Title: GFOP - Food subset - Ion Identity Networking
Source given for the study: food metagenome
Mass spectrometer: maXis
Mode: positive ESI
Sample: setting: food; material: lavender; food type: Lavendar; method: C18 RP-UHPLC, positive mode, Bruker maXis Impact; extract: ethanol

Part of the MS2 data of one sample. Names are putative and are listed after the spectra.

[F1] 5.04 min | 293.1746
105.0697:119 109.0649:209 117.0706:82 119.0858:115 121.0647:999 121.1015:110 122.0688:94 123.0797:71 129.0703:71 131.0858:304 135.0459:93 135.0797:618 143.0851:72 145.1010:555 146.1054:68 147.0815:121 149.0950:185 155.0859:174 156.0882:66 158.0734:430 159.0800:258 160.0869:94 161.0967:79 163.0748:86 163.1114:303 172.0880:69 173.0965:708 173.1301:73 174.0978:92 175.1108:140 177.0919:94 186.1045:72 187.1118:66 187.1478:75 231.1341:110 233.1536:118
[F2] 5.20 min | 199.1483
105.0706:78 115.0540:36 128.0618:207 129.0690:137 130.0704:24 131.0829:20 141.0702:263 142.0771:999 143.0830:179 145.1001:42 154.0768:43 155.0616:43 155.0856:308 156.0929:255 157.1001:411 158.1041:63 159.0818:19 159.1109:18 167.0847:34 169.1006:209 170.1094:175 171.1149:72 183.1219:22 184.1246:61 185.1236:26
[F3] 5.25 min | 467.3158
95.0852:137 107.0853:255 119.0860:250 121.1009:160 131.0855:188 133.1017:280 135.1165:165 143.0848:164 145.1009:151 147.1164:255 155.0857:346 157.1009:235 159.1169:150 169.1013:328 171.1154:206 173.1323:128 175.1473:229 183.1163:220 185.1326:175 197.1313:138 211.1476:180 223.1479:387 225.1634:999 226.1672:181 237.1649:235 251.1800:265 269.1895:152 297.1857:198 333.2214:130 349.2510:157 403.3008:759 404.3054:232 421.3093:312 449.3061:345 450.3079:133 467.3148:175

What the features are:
F1 (293.1746): Ion C17H25O4+, likely [M+H]+ of C17H24O4; structure open.
Peaks:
105.0697 = C8H9+
109.0649 = C7H9O+
117.0706 = C9H9+
119.0858 = C9H11+
121.0647 = C8H9O+
121.1015 = C9H13+
123.0797 = C8H11O+
129.0703 = C10H9+
131.0858 = C10H11+
135.0797 = C9H11O+
143.0851 = C11H11+
145.1010 = C11H13+
155.0859 = C12H11+
158.0734 = C11H10O+•
159.0800 = C11H11O+
161.0967 = C11H13O+
163.0748 = C10H11O2+
163.1114 = C11H15O+
173.0965 = C12H13O+
175.1108 = C12H15O+
177.0919 = C11H13O2+
187.1118 = C13H15O+
187.1478 = C14H19+
233.1536 = C15H21O2+ (loss of C2H4O2)
F2 (199.1483): The ion is C15H19+.
Peaks:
105.0706 = C8H9+ (loss of C7H10)
128.0618 = C10H8+•
129.0690 = C10H9+ (loss of C5H10)
141.0702 = C11H9+ (loss of C4H10)
142.0771 = C11H10+•
155.0856 = C12H11+ (loss of C3H8)
156.0929 = C12H12+•
169.1006 = C13H13+ (loss of C2H6)
170.1094 = C13H14+•
F3 (467.3158): The ion is C30H43O4+.
Peaks:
95.0852 = C7H11+
107.0853 = C8H11+
119.0860 = C9H11+
121.1009 = C9H13+
131.0855 = C10H11+
133.1017 = C10H13+
135.1165 = C10H15+
143.0848 = C11H11+
145.1009 = C11H13+
147.1164 = C11H15+
155.0857 = C12H11+
157.1009 = C12H13+
159.1169 = C12H15+
169.1013 = C13H13+
173.1323 = C13H17+
175.1473 = C13H19+
183.1163 = C14H15+
185.1326 = C14H17+
211.1476 = C16H19+
223.1479 = C17H19+
225.1634 = C17H21+
251.1800 = C19H23+
269.1895 = C19H25O+
297.1857 = C20H25O2+
333.2214 = C24H29O+
403.3008 = C29H39O+ (loss of CH2O2 + H2O)
421.3093 = C29H41O2+ (loss of CH2O2)
449.3061 = C30H41O3+ (loss of H2O)
467.3148 = precursor
